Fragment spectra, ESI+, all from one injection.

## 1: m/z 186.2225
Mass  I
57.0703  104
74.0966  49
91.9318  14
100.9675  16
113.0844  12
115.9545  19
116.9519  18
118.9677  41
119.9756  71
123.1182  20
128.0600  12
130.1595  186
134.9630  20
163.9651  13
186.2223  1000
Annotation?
Ion formula C12H28N+; adduct and structure open. Likely class: Organonitrogen compounds. Eluted at 8.5 min.
Peaks: 186.2223 precursor | 130.1595 C8H20N+ loss of C4H8 | 74.0966 C4H12N+ | 57.0703 C4H9+

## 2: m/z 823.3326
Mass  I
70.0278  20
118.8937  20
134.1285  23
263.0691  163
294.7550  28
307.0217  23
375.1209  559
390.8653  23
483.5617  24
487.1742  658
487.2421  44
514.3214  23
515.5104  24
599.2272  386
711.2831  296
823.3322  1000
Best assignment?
No confident match or formula. Eluted at 8.6 min.

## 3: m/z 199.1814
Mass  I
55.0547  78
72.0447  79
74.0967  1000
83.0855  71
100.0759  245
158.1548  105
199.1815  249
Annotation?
Ion C11H23N2O+, likely [M+H]+ of C11H22N2O; structure open. Likely class: Organic carbonic acids and derivatives. Eluted at 8.7 min.
Peaks: 199.1815 precursor | 158.1548 C9H20NO+ loss of C2H3N | 100.0759 C5H10NO+ loss of C6H13N | 83.0855 C6H11+ | 74.0967 C4H12N+ | 72.0447 C3H6NO+ | 55.0547 C4H7+
Candidates for C11H22N2O [M+H]+, with the chance of each: 3-cyclohexyl-1,1-diethylurea, CCN(CC)C(=O)NC1CCCCC1: 20% | other: 80%

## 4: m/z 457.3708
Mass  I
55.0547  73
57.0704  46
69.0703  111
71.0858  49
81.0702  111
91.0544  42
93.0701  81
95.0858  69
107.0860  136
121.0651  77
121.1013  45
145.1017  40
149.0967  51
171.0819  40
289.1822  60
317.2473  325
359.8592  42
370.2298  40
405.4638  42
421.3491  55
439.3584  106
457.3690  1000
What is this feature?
Ion formula C30H49O3+; adduct and structure open. Eluted at 8.8 min.
Peaks: 457.3690 precursor | 439.3584 C30H47O2+ loss of H2O | 317.2473 C21H33O2+ | 149.0967 C10H13O+ | 145.1017 C11H13+ | 121.1013 C9H13+ | 121.0651 C8H9O+ | 107.0860 C8H11+ | 95.0858 C7H11+ | 93.0701 C7H9+ | 91.0544 C7H7+ | 81.0702 C6H9+ | 71.0858 C5H11+ | 69.0703 C5H9+ | 57.0704 C4H9+ | 55.0547 C4H7+

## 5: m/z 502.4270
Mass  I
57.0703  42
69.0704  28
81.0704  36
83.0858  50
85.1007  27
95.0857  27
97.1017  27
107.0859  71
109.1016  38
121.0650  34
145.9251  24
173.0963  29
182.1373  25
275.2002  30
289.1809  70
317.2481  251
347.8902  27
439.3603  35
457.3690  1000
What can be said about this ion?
Ion formula C32H56NO3+; adduct and structure open. Eluted at 8.8 min.
Peaks: 457.3690 C30H49O3+ loss of C2H7N | 317.2481 C21H33O2+ | 289.1809 C18H25O3+ | 107.0859 C8H11+ | 83.0858 C6H11+ | 57.0703 C4H9+

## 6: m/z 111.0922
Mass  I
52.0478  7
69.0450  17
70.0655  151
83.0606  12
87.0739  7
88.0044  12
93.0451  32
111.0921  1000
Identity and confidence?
Ion formula C6H11N2+; adduct and structure open. Eluted at 8.9 min.
Peaks: 111.0921 precursor | 83.0606 C4H7N2+ loss of C2H4 | 70.0655 C4H8N+ loss of C2H3N | 69.0450 C3H5N2+ loss of C3H6

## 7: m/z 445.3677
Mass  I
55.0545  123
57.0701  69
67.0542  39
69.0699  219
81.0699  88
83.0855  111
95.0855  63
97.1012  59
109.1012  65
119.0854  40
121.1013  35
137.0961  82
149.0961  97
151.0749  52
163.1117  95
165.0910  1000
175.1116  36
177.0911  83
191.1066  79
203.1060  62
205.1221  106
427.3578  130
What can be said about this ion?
Ion formula C29H49O3+; adduct and structure open. Likely class: Prenol lipids. Eluted at 8.9 min.
Peaks: 427.3578 C29H47O2+ loss of H2O | 205.1221 C13H17O2+ | 203.1060 C13H15O2+ | 191.1066 C12H15O2+ | 177.0911 C11H13O2+ | 165.0910 C10H13O2+ | 163.1117 C11H15O+ | 151.0749 C9H11O2+ | 149.0961 C10H13O+ | 137.0961 C9H13O+ | 109.1012 C8H13+ | 97.1012 C7H13+ | 95.0855 C7H11+ | 83.0855 C6H11+ | 81.0699 C6H9+ | 69.0699 C5H9+ | 57.0701 C4H9+ | 55.0545 C4H7+

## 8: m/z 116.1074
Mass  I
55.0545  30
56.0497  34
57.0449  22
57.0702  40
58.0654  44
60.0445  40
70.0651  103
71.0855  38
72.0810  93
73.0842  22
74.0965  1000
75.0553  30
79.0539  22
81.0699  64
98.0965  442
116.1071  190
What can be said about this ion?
Ion formula C6H14NO+; adduct and structure open. Eluted at 9.0 min.
Peaks: 116.1071 precursor | 98.0965 C6H12N+ loss of H2O | 81.0699 C6H9+ loss of H2O + NH3 | 74.0965 C4H12N+ loss of C2H2O | 72.0810 C4H10N+ loss of C2H4O | 70.0651 C4H8N+ loss of C2H6O | 58.0654 C3H8N+ loss of C3H6O | 57.0702 C4H9+ loss of C2H5NO

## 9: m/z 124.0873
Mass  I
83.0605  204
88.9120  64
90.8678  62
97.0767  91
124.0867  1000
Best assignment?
Ion formula C6H10N3+; adduct and structure open. Eluted at 9.1 min.
Peaks: 124.0867 precursor | 97.0767 C5H9N2+ loss of HCN | 83.0605 C4H7N2+ loss of C2H3N

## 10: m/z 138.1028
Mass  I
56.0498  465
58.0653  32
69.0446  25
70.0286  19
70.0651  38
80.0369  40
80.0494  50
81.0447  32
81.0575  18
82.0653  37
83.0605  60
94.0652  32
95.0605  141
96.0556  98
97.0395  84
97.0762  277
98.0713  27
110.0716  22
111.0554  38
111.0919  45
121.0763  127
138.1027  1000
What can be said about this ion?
Ion formula C7H12N3+; adduct and structure open. Eluted at 9.1 min.
Peaks: 138.1027 precursor | 121.0763 C7H9N2+ loss of NH3 | 111.0919 C6H11N2+ loss of HCN | 110.0716 C5H8N3+ loss of C2H4 | 98.0713 C4H8N3+ loss of C3H4 | 97.0762 C5H9N2+ loss of C2H3N | 96.0556 C4H6N3+ loss of C3H6 | 95.0605 C5H7N2+ loss of C2H5N | 94.0652 C6H8N+ loss of CH4N2 | 83.0605 C4H7N2+ loss of C3H5N | 82.0653 C5H8N+ loss of C2H4N2 | 81.0447 C4H5N2+ loss of C3H7N | 80.0494 C5H6N+ loss of C2H6N2 | 70.0651 C4H8N+ loss of C3H4N2 | 69.0446 C3H5N2+ loss of C4H7N | 58.0653 C3H8N+ loss of C4H4N2 | 56.0498 C3H6N+ loss of C4H6N2

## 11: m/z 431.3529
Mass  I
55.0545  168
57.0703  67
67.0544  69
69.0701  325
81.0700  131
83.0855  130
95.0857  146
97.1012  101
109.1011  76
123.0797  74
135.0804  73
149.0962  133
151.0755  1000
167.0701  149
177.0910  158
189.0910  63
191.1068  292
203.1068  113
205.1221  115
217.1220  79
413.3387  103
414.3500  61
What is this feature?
Ion formula C28H47O3+; adduct and structure open. Likely class: Prenol lipids. Eluted at 9.1 min.
Peaks: 413.3387 C28H45O2+ loss of H2O | 217.1220 C14H17O2+ | 205.1221 C13H17O2+ | 203.1068 C13H15O2+ | 191.1068 C12H15O2+ | 189.0910 C12H13O2+ | 177.0910 C11H13O2+ | 167.0701 C9H11O3+ | 151.0755 C9H11O2+ | 149.0962 C10H13O+ | 135.0804 C9H11O+ | 123.0797 C8H11O+ | 109.1011 C8H13+ | 97.1012 C7H13+ | 95.0857 C7H11+ | 83.0855 C6H11+ | 81.0700 C6H9+ | 69.0701 C5H9+ | 67.0544 C5H7+ | 57.0703 C4H9+ | 55.0545 C4H7+

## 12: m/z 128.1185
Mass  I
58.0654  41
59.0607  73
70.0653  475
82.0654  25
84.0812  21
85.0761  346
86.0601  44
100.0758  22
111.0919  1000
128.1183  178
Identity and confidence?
Ion C6H14N3+, likely [M+H]+ of C6H13N3; structure open. Eluted at 9.2 min.
Peaks: 128.1183 precursor | 111.0919 C6H11N2+ loss of NH3 | 85.0761 C4H9N2+ loss of C2H5N | 70.0653 C4H8N+ loss of C2H6N2 | 59.0607 C2H7N2+ loss of C4H7N | 58.0654 C3H8N+ loss of C3H6N2
Candidates for C6H13N3 [M+H]+, with the chance of each: 2-(2-methyl-4,5-dihydroimidazol-1-yl)ethanamine, CC1=NCCN1CCN: 23% | (2-methyl-1,4,5,6-tetrahydropyrimidin-6-yl)methanamine, CC1=NCCC(CN)N1: 6% | 2,6-dimethyl-1,4,5,6-tetrahydropyrimidin-4-amine, CC1=NC(N)CC(C)N1: 4% | other: 67%

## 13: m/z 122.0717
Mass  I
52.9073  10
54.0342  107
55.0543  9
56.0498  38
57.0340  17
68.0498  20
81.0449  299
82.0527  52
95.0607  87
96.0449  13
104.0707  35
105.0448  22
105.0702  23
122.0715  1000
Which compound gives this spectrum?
Ion formula C6H8N3+; adduct and structure open. Eluted at 9.2 min.
Peaks: 122.0715 precursor | 105.0448 C6H5N2+ loss of NH3 | 95.0607 C5H7N2+ loss of HCN | 81.0449 C4H5N2+ loss of C2H3N | 68.0498 C4H6N+ loss of C2H2N2 | 56.0498 C3H6N+ loss of C3H2N2 | 54.0342 C3H4N+ loss of C3H4N2

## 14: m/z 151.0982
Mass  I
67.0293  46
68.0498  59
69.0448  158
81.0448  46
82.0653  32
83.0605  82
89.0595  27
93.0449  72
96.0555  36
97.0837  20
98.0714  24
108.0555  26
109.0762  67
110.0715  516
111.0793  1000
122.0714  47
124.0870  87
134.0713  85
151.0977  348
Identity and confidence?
Ion formula C7H11N4+; adduct and structure open. Eluted at 9.2 min.
Peaks: 151.0977 precursor | 134.0713 C7H8N3+ loss of NH3 | 124.0870 C6H10N3+ loss of HCN | 122.0714 C6H8N3+ loss of CH3N | 110.0715 C5H8N3+ loss of C2H3N | 109.0762 C6H9N2+ loss of CH2N2 | 93.0449 C5H5N2+ loss of C2H6N2 | 83.0605 C4H7N2+ loss of C3H4N2 | 81.0448 C4H5N2+ loss of C3H6N2 | 69.0448 C3H5N2+ loss of C4H6N2 | 68.0498 C4H6N+ loss of C3H5N3 | 67.0293 C3H3N2+ loss of C4H8N2

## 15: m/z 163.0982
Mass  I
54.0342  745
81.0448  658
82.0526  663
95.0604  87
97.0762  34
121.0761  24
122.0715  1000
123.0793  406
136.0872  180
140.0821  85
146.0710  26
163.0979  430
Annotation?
Ion formula C8H11N4+; adduct and structure open. Eluted at 9.2 min.
Peaks: 163.0979 precursor | 136.0872 C7H10N3+ loss of HCN | 123.0793 C6H9N3+• | 122.0715 C6H8N3+ loss of C2H3N | 95.0604 C5H7N2+ loss of C3H4N2 | 81.0448 C4H5N2+ loss of C4H6N2 | 54.0342 C3H4N+

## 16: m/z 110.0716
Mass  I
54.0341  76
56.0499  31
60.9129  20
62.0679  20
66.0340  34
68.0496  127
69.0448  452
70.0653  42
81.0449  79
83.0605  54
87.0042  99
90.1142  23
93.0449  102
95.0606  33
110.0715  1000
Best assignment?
Ion formula C5H8N3+; adduct and structure open. Co-elutes with scan 14, which gives this ion as a fragment: possibly formed in the source. Eluted at 9.2 min.
Peaks: 110.0715 precursor | 93.0449 C5H5N2+ loss of NH3 | 83.0605 C4H7N2+ loss of HCN | 81.0449 C4H5N2+ loss of CH3N | 70.0653 C4H8N+ loss of CN2 | 69.0448 C3H5N2+ loss of C2H3N | 68.0496 C4H6N+ loss of CH2N2 | 66.0340 C4H4N+ loss of CH4N2 | 56.0499 C3H6N+ loss of C2H2N2 | 54.0341 C3H4N+ loss of C2H4N2

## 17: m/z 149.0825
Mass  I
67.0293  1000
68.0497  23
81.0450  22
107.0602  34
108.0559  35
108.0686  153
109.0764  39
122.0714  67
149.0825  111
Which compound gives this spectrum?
Ion formula C7H9N4+; adduct and structure open. Eluted at 9.4 min.
Peaks: 149.0825 precursor | 122.0714 C6H8N3+ loss of HCN | 108.0686 C6H8N2+• | 67.0293 C3H3N2+ loss of C4H6N2

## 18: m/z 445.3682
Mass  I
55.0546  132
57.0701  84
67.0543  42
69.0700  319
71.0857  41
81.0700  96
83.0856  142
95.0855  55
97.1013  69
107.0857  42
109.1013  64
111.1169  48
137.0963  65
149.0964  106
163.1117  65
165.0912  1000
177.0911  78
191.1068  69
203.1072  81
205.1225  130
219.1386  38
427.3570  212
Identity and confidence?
Ion formula C29H49O3+; adduct and structure open. Likely class: Prenol lipids. Eluted at 9.4 min.
Peaks: 427.3570 C29H47O2+ loss of H2O | 205.1225 C13H17O2+ | 203.1072 C13H15O2+ | 191.1068 C12H15O2+ | 177.0911 C11H13O2+ | 165.0912 C10H13O2+ | 163.1117 C11H15O+ | 149.0964 C10H13O+ | 137.0963 C9H13O+ | 111.1169 C8H15+ | 109.1013 C8H13+ | 107.0857 C8H11+ | 97.1013 C7H13+ | 95.0855 C7H11+ | 83.0856 C6H11+ | 81.0700 C6H9+ | 71.0857 C5H11+ | 69.0700 C5H9+ | 67.0543 C5H7+ | 57.0701 C4H9+ | 55.0546 C4H7+

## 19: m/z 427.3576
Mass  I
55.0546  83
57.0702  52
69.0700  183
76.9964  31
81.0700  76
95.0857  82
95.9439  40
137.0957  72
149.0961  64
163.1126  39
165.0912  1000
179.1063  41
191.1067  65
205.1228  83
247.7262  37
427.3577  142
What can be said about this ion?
Ion formula C29H47O2+; adduct and structure open. Likely class: Prenol lipids. Eluted at 9.4 min.
Peaks: 427.3577 precursor | 205.1228 C13H17O2+ | 191.1067 C12H15O2+ | 179.1063 C11H15O2+ | 165.0912 C10H13O2+ | 149.0961 C10H13O+ | 137.0957 C9H13O+ | 95.0857 C7H11+ | 81.0700 C6H9+ | 69.0700 C5H9+ | 57.0702 C4H9+ | 55.0546 C4H7+
Candidates for C29H46O2 [M+H]+, with the chance of each: CC(C)=CCCC(C)=CCCC(C)CCCC1(C)CCc2c(C)c(O)c(C)c(C)c2O1: 46% | CC(C)=CCCC(C)=CCCC(C)=CCCC(C)CCc1c(C)c(O)c(C)c(C)c1O: 6% | other: 48%

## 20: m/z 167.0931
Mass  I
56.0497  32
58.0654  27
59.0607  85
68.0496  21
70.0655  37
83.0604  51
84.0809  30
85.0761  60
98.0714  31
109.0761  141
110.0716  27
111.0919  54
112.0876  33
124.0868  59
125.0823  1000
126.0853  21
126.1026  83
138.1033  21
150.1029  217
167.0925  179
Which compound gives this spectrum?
Ion C7H11N4O+, likely [M+H]+ of C7H10N4O; structure open. Eluted at 9.4 min.
Peaks: 167.0925 precursor | 125.0823 C5H9N4+ loss of C2H2O | 124.0868 C6H10N3+ loss of HNCO | 111.0919 C6H11N2+ loss of CN2O | 109.0761 C6H9N2+ loss of CH2N2O | 85.0761 C4H9N2+ loss of C3H2N2O | 83.0604 C4H7N2+ loss of C3H4N2O | 59.0607 C2H7N2+
Candidates for C7H10N4O [M+H]+, with the chance of each: CC(=O)Nc1nc(C)nc(C)n1 (in silico): 6% | CC(=O)Nc1nnc(C)c(C)n1 (in silico): 5% | N-[6-(methylamino)pyrimidin-4-yl]acetamide, CNc1cc(NC(C)=O)ncn1: 4% | other: 85%

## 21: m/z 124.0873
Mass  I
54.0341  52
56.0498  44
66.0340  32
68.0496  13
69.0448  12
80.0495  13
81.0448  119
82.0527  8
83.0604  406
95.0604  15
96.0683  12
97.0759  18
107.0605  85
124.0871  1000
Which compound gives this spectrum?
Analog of 5-methylcytosine (Cc1c[nH]c(=O)nc1N); mass difference -1.9793, +CH2 -O. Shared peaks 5, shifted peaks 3. Ion C6H10N3+, neutral C6H9N3. The formula is firmer than the structure. Eluted at 9.4 min.
Peaks: 124.0871 precursor | 107.0605 C6H7N2+ loss of NH3 | 83.0604 C4H7N2+ loss of C2H3N | 81.0448 C4H5N2+ loss of C2H5N | 80.0495 C5H6N+ loss of CH4N2 | 69.0448 C3H5N2+ loss of C3H5N | 66.0340 C4H4N+ loss of C2H6N2 | 56.0498 C3H6N+ loss of C3H4N2 | 54.0341 C3H4N+ loss of C3H6N2

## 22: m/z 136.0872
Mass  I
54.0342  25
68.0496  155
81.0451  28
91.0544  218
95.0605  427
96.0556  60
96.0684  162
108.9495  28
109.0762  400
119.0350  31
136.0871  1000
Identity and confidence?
Ion formula C7H10N3+; adduct and structure open. Eluted at 9.5 min.
Peaks: 136.0871 precursor | 109.0762 C6H9N2+ loss of HCN | 96.0556 C4H6N3+ loss of C3H4 | 95.0605 C5H7N2+ loss of C2H3N | 81.0451 C4H5N2+ loss of C3H5N | 68.0496 C4H6N+ loss of C3H4N2 | 54.0342 C3H4N+ loss of C4H6N2

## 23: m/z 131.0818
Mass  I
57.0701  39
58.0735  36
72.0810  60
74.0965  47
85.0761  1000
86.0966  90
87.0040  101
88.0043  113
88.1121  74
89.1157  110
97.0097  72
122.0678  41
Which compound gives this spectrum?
Ion C5H11N2O2+, likely [M+H]+ of C5H10N2O2; structure open. Likely class: Carboxylic acids and derivatives. Eluted at 9.5 min.
Peaks: 85.0761 C4H9N2+ loss of CH2O2 | 72.0810 C4H10N+ loss of CHNO2
Candidates for C5H10N2O2 [M+H]+, with the chance of each: O=C(O)C1CCCNN1: 15% | 1-amino-l-proline, NN1CCCC1C(=O)O: 10% | piperazine-2-carboxylic acid, O=C(O)C1CNCCN1: 8% | other: 67%

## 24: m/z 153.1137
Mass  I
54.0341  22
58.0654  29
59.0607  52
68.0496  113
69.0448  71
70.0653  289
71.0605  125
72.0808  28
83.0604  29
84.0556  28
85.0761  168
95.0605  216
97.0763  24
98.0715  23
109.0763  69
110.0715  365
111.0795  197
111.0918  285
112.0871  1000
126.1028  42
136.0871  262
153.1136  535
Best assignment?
Ion formula C7H13N4+; adduct and structure open. Eluted at 9.5 min.
Peaks: 153.1136 precursor | 136.0871 C7H10N3+ loss of NH3 | 126.1028 C6H12N3+ loss of HCN | 112.0871 C5H10N3+ loss of C2H3N | 111.0918 C6H11N2+ loss of CH2N2 | 110.0715 C5H8N3+ loss of C2H5N | 109.0763 C6H9N2+ loss of CH4N2 | 95.0605 C5H7N2+ loss of C2H6N2 | 85.0761 C4H9N2+ loss of C3H4N2 | 71.0605 C3H7N2+ loss of C4H6N2 | 70.0653 C4H8N+ loss of C3H5N3 | 69.0448 C3H5N2+ loss of C4H8N2 | 68.0496 C4H6N+ loss of C3H7N3 | 59.0607 C2H7N2+ loss of C5H6N2

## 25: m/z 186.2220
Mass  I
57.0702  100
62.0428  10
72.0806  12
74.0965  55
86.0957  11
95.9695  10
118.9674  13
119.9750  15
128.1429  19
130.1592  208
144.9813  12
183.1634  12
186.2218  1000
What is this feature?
Ion formula C12H28N+; adduct and structure open. Likely class: Organonitrogen compounds. Eluted at 9.6 min.
Peaks: 186.2218 precursor | 130.1592 C8H20N+ loss of C4H8 | 128.1429 C8H18N+ loss of C4H10 | 86.0957 C5H12N+ | 74.0965 C4H12N+ | 72.0806 C4H10N+ | 57.0702 C4H9+

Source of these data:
Organism: Mus musculus
Instrument: Q Exactive
Dataset: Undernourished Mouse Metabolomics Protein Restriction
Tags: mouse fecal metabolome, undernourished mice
